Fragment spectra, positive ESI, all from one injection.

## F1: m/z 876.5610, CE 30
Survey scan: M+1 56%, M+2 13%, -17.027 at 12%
67.055;32 <C5H7+>
69.071;7 <C5H9+>
79.055;10 <C6H7+>
81.071;41 <C6H9+>
93.071;9 <C7H9+>
95.086;42 <C7H11+>
97.102;8 <C7H13+>
107.086;17 <C8H11+>
109.102;20 <C8H13+>
119.086;9 <C9H11+>
121.102;8 <C9H13+>
123.117;13 <C9H15+>
137.133;8 <C10H17+>
149.133;8 <C11H17+>
163.149;8 <C12H19+>
263.238;24 <C18H31O+>
599.503;100
600.506;40
Assignment: Lipid: PI 36:4 (C45H79O13P, [M+NH4]+). Retention time: 29.5 min.

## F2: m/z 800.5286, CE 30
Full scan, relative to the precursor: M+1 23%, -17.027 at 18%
57.071;32 <C4H9+>
71.086;42 <C5H11+>
85.102;22 <C6H13+>
95.086;26 <C7H11+>
109.102;42 <C8H13+>
212.068;18 <C6H15NO5P+>
506.290;20
523.474;100 <C33H63O4+>
524.476;53
604.223;21
717.720;21
Assignment: phosphatidylinositol; PI 30:0; C39H75O13P; [M+NH4]+. Retention time: 29.7 min.

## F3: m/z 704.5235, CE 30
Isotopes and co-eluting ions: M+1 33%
86.097;6 <C5H12N+>
184.074;100 <C5H15NO4P+>
Assignment: phosphatidylcholine; PC 30:1; C38H74NO8P; [M+H]+. Retention time: 29.9 min.

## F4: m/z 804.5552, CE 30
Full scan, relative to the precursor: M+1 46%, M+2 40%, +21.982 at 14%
86.097;11 <C5H12N+>
108.864;4
169.828;5
184.074;100 <C5H15NO4P+>
639.623;5
731.632;5
Assignment: [M+H]+ of PC 38:7, C46H78NO8P (rule-based lipid annotation). Retention time: 30.1 min.

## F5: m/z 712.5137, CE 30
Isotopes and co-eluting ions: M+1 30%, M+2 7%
57.071;19 <C4H9+>
71.086;20 <C5H11+>
81.070;10 <C6H9+>
83.086;12 <C6H11+>
85.102;7 <C6H13+>
95.086;18 <C7H11+>
109.102;14 <C8H13+>
123.118;9 <C9H15+>
171.185;6
211.207;10 <C14H27O+>
239.238;8 <C16H31O+>
374.123;7
401.132;7
523.472;100 <C33H63O4+>
524.475;27
Assignment: Lipid: PG 30:0 (C36H71O10P, [M+NH4]+). Sum composition; the individual chains are not resolved. Retention time: 30.4 min.

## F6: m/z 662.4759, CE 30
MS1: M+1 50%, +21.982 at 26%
58.887;18
69.071;25 <C5H9+>
71.086;21 <C5H11+>
81.071;22 <C6H9+>
83.086;29 <C6H11+>
85.102;24 <C6H13+>
95.086;46 <C7H11+>
109.102;33 <C8H13+>
183.175;34 <C12H23O+>
226.214;28
476.268;22
521.455;100
522.460;58
Assignment: PE 30:1, C35H68NO8P, [M+H]+; phosphatidylethanolamine by its class-specific fragments. Sum composition; the individual chains are not resolved. Retention time: 30.5 min.

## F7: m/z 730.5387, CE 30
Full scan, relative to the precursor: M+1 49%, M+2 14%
86.097;7 <C5H12N+>
184.074;100 <C5H15NO4P+>
185.077;5
Assignment: PC 32:2, C40H76NO8P, [M+H]+; phosphatidylcholine by its class-specific fragments. Only the total of carbons and double bonds is known. Retention time: 30.8 min.

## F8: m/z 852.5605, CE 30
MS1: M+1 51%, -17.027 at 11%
67.055;15 <C5H7+>
69.071;7 <C5H9+>
71.086;11 <C5H11+>
81.071;25 <C6H9+>
83.086;18 <C6H11+>
85.102;10 <C6H13+>
95.086;27 <C7H11+>
97.102;11 <C7H13+>
109.102;20 <C8H13+>
121.102;7 <C9H13+>
123.117;10 <C9H15+>
135.117;6 <C10H15+>
239.238;5 <C16H31O+>
575.505;100 <C37H67O4+>
576.507;44
601.066;5
621.241;5
742.684;6
Assignment: Level 3: PI 34:2 | C43H79O13P | [M+NH4]+. Sum composition; the individual chains are not resolved. Retention time: 30.9 min.

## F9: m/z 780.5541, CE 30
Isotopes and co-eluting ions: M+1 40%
86.097;5 <C5H12N+>
125.000;4 <C2H6O4P+>
184.074;100 <C5H15NO4P+>
185.077;6
Assignment: Level 3: PC 36:5 | C44H78NO8P | [M+H]+. Only the total of carbons and double bonds is known. Retention time: 30.9 min.

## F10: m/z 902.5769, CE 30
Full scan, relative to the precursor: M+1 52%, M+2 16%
67.055;25 <C5H7+>
69.071;28 <C5H9+>
81.071;32 <C6H9+>
83.086;24 <C6H11+>
91.055;23 <C7H7+>
93.071;20 <C7H9+>
95.086;39 <C7H11+>
97.102;18 <C7H13+>
105.070;18 <C8H9+>
109.102;19 <C8H13+>
119.086;22 <C9H11+>
121.102;24 <C9H13+>
135.117;19 <C10H15+>
203.179;16 <C15H23+>
339.290;100 <C21H39O3+>
340.293;18
625.520;59
626.521;25
Assignment: The ion is C47H85NO13P+. Class: Glycerophospholipids. Retention time: 31.1 min.

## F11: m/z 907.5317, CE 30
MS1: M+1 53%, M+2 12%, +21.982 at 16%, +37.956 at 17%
203.053;5 <C6H12NaO6+>
283.019;100 <C6H13NaO9P+>
339.290;8 <C21H39O3+>
647.498;7
Assignment: C47H81NaO13P+; most likely C47H81O13P as [M+Na]+. No structure assigned. Class: Glycerophospholipids. Retention time: 31.1 min.

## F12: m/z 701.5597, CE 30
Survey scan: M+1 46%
86.097;7 <C5H12N+>
184.074;100 <C5H15NO4P+>
185.077;4
Assignment: sphingomyelin; SM 34:2;O2; C39H77N2O6P; [M+H]+. Only the total of carbons and double bonds is known. Retention time: 31.2 min.

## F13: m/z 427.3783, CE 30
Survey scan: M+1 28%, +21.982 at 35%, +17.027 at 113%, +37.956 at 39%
57.071;17 <C4H9+>
71.086;23 <C5H11+>
90.978;12
91.028;13
107.086;18 <C8H11+>
121.102;15 <C9H13+>
139.112;55 <C9H15O+>
203.128;100 <C10H19O4+>
230.898;12
258.160;11
261.949;12
284.327;13
Assignment: C26H51O4+; most likely C26H50O4 as [M+H]+. No structure assigned. Class: Fatty Acyls. Retention time: 31.2 min.
Chance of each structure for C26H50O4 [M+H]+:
  bis (2ethylhexyl) sebacate, CCCCC(CC)COC(=O)CCCCCCCCC(=O)OCC(CC)CCCC (0.30)
  Dioctyl sebacate, CCCCCCCCOC(=O)CCCCCCCCC(=O)OCCCCCCCC (0.15)
  bis(6-methylheptyl) decanedioate, CC(C)CCCCCOC(=O)CCCCCCCCC(=O)OCCCCCC(C)C (0.05)
  bis(2,2,4-trimethylpentyl) decanedioate, CC(C)CC(C)(C)COC(=O)CCCCCCCCC(=O)OCC(C)(C)CC(C)C (0.03)
  something else (0.47)

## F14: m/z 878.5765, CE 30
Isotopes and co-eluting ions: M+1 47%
67.055;27 <C5H7+>
69.071;17 <C5H9+>
81.071;36 <C6H9+>
83.086;16 <C6H11+>
93.071;10 <C7H9+>
95.086;36 <C7H11+>
97.102;13 <C7H13+>
107.086;8 <C8H11+>
109.102;20 <C8H13+>
111.117;7 <C8H15+>
121.102;15 <C9H13+>
123.117;12 <C9H15+>
135.117;17 <C10H15+>
149.133;7 <C11H17+>
263.237;9 <C18H31O+>
265.253;11 <C18H33O+>
601.520;100 <C39H69O4+>
602.523;36
Assignment: phosphatidylinositol; PI 36:3; C45H81O13P; [M+NH4]+. Only the total of carbons and double bonds is known. Retention time: 31.2 min.

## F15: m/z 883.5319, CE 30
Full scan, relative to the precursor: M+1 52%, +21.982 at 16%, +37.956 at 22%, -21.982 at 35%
81.071;6 <C6H9+>
95.086;5 <C7H11+>
265.009;4 <C6H11NaO8P+>
283.019;100 <C6H13NaO9P+>
284.022;5
601.522;7 <C39H69O4+>
Assignment: [M+Na]+ of PI 36:3, C45H81O13P. Retention time: 31.3 min.

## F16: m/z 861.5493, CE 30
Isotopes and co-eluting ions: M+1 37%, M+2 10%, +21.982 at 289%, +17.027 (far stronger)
67.055;69 <C5H7+>
69.071;35 <C5H9+>
81.071;93 <C6H9+>
83.086;52 <C6H11+>
93.070;25 <C7H9+>
95.087;100 <C7H11+>
97.102;44 <C7H13+>
109.102;53 <C8H13+>
121.102;44 <C9H13+>
123.117;32 <C9H15+>
135.117;43 <C10H15+>
265.254;23 <C18H33O+>
466.928;23
519.098;22
601.519;96
602.521;38
736.215;24
790.760;24
Assignment: C45H82O13P+; most likely C45H81O13P as [M+H]+. No structure assigned. Class: Glycerophospholipids. Retention time: 31.3 min.

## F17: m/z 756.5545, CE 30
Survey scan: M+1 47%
86.097;7 <C5H12N+>
184.074;100 <C5H15NO4P+>
185.077;4
Assignment: phosphatidylcholine; PC 34:3; C42H78NO8P; [M+H]+. Retention time: 31.3 min.

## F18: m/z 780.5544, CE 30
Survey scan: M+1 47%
86.097;8 <C5H12N+>
125.000;5 <C2H6O4P+>
184.074;100 <C5H15NO4P+>
439.304;4
506.107;5
639.616;5
754.547;4
Assignment: PC 36:5, C44H78NO8P, [M+H]+; phosphatidylcholine by its class-specific fragments. Retention time: 31.5 min.

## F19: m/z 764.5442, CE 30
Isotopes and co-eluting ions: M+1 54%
53.980;8
57.071;17 <C4H9+>
67.055;19 <C5H7+>
71.086;18 <C5H11+>
81.071;23 <C6H9+>
83.086;14 <C6H11+>
85.102;18 <C6H13+>
93.070;15 <C7H9+>
95.086;40 <C7H11+>
97.926;10
109.102;21 <C8H13+>
205.252;12
489.920;12
575.505;100 <C37H67O4+>
576.508;49
Assignment: Lipid: PG 34:2 (C40H75O10P, [M+NH4]+). Sum composition; the individual chains are not resolved. Retention time: 31.5 min.

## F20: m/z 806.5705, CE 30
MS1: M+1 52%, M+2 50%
86.097;8 <C5H12N+>
184.074;100 <C5H15NO4P+>
Assignment: Fragments are those of a phosphatidylcholine. Mass fits PC 38:6, C46H80NO8P, as [M+H]+. Sum composition; the individual chains are not resolved. Retention time: 31.5 min.

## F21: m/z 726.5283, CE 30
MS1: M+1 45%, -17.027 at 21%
57.071;22 <C4H9+>
69.071;22 <C5H9+>
71.086;27 <C5H11+>
81.071;20 <C6H9+>
83.086;22 <C6H11+>
85.102;25 <C6H13+>
95.086;17 <C7H11+>
109.102;12 <C8H13+>
147.934;15
307.801;15
308.950;15
313.275;13 <C19H37O3+>
351.813;13
537.488;100 <C34H65O4+>
538.494;30
543.492;21 <C33H68O3P+>
Assignment: [M+NH4]+ of PG 31:0, C37H73O10P (rule-based lipid annotation). Retention time: 31.6 min.

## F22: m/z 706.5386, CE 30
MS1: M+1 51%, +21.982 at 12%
86.097;4 <C5H12N+>
184.074;100 <C5H15NO4P+>
185.077;4
Assignment: PC 30:0, C38H76NO8P, [M+H]+; phosphatidylcholine by its class-specific fragments. Retention time: 31.7 min.

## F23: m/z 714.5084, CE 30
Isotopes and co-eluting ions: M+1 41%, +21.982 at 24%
67.055;24 <C5H7+>
78.944;24
81.071;28 <C6H9+>
83.087;23 <C6H11+>
88.074;18
95.086;35 <C7H11+>
109.102;21 <C8H13+>
114.015;21
368.390;21 <C24H50NO+>
573.489;100 <C37H65O4+>
574.494;43
Assignment: PE 34:3, C39H72NO8P, [M+H]+; phosphatidylethanolamine by its class-specific fragments. Sum composition; the individual chains are not resolved. Retention time: 31.7 min.

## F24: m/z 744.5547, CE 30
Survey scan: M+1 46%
86.097;7 <C5H12N+>
184.074;100 <C5H15NO4P+>
Assignment: The ion is C41H79NO8P+. Class: Glycerophospholipids. Retention time: 31.9 min.

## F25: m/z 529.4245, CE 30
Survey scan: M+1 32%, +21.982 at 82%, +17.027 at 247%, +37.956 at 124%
57.071;73 <C4H9+>
69.071;70 <C5H9+>
71.086;48 <C5H11+>
79.055;41 <C6H7+>
81.071;84 <C6H9+>
93.070;47 <C7H9+>
95.086;67 <C7H11+>
105.071;62 <C8H9+>
107.086;41 <C8H11+>
109.102;61 <C8H13+>
143.086;90 <C11H11+>
145.101;38 <C11H13+>
157.102;57 <C12H13+>
159.117;74 <C12H15+>
171.117;86 <C13H15+>
185.134;92 <C14H17+>
227.180;100 <C17H23+>
285.243;52 <C17H33O3+>
Assignment: The ion is C34H57O4+. Retention time: 31.9 min.

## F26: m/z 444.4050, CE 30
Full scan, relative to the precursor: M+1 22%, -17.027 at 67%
57.071;20 <C4H9+>
69.071;6 <C5H9+>
71.086;19 <C5H11+>
73.029;7 <C3H5O2+>
80.055;12
89.061;78
102.068;8
121.102;11 <C9H13+>
124.081;13
133.086;48
139.112;29 <C9H15O+>
149.097;6 <C10H13O+>
149.118;6 <C7H17O3+>
177.113;14
185.118;10 <C10H17O3+>
203.128;100 <C10H19O4+>
204.132;6
260.808;5
Assignment: C26H54NO4+; most likely C26H50O4 as [M+NH4]+. No structure assigned. Class: Fatty Acyls. Retention time: 32.0 min.
Chance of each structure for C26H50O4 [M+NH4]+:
  Dioctyl sebacate, CCCCCCCCOC(=O)CCCCCCCCC(=O)OCCCCCCCC (0.25)
  bis (2ethylhexyl) sebacate, CCCCC(CC)COC(=O)CCCCCCCCC(=O)OCC(CC)CCCC (0.11)
  bis(6-methylheptyl) decanedioate, CC(C)CCCCCOC(=O)CCCCCCCCC(=O)OCCCCCC(C)C (0.07)
  something else (0.57)

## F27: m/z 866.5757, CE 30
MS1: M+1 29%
67.055;26 <C5H7+>
67.892;12
69.071;11 <C5H9+>
71.086;27 <C5H11+>
81.071;33 <C6H9+>
83.086;15 <C6H11+>
95.086;44 <C7H11+>
109.102;22 <C8H13+>
123.117;12 <C9H15+>
193.836;15
589.520;100 <C38H69O4+>
590.524;30
644.782;13
751.388;14
Assignment: Fragments are those of a phosphatidylinositol. Mass fits PI 35:2, C44H81O13P, as [M+NH4]+. Retention time: 32.0 min.

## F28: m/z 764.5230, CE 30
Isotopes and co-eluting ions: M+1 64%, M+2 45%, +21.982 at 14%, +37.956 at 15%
67.055;59 <C5H7+>
69.071;31 <C5H9+>
79.055;28 <C6H7+>
81.071;58 <C6H9+>
91.055;33 <C7H7+>
93.071;23 <C7H9+>
95.086;46 <C7H11+>
105.071;25 <C8H9+>
107.087;34 <C8H11+>
109.102;25 <C8H13+>
119.086;55 <C9H11+>
133.102;33 <C10H13+>
135.118;20 <C10H15+>
203.181;32 <C15H23+>
275.976;20
337.273;100
623.507;31 <C41H67O4+>
624.510;36
Assignment: Fragments are those of a phosphatidylethanolamine. Mass fits PE 38:6, C43H74NO8P, as [M+H]+. Only the total of carbons and double bonds is known. Retention time: 32.1 min.

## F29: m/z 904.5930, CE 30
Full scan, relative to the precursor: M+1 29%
67.055;18 <C5H7+>
69.071;18 <C5H9+>
81.071;29 <C6H9+>
83.086;15 <C6H11+>
95.086;38 <C7H11+>
97.102;13 <C7H13+>
105.071;11 <C8H9+>
107.086;11 <C8H11+>
109.102;20 <C8H13+>
121.102;37 <C9H13+>
135.117;23 <C10H15+>
149.133;15 <C11H17+>
339.290;100 <C21H39O3+>
552.040;12
613.424;13 <C34H62O7P+>
627.535;84 <C41H71O4+>
628.536;27
667.781;11
Assignment: phosphatidylinositol; PI 38:4; C47H83O13P; [M+NH4]+. Only the total of carbons and double bonds is known. Retention time: 32.1 min.

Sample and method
Source given for the study: Reticulitermes speratus
Mass spectrometer: Q Exactive
Sample: isolate: SMC_MT552; organism: Reticulitermes speratus; tissue: Soldier midgut content
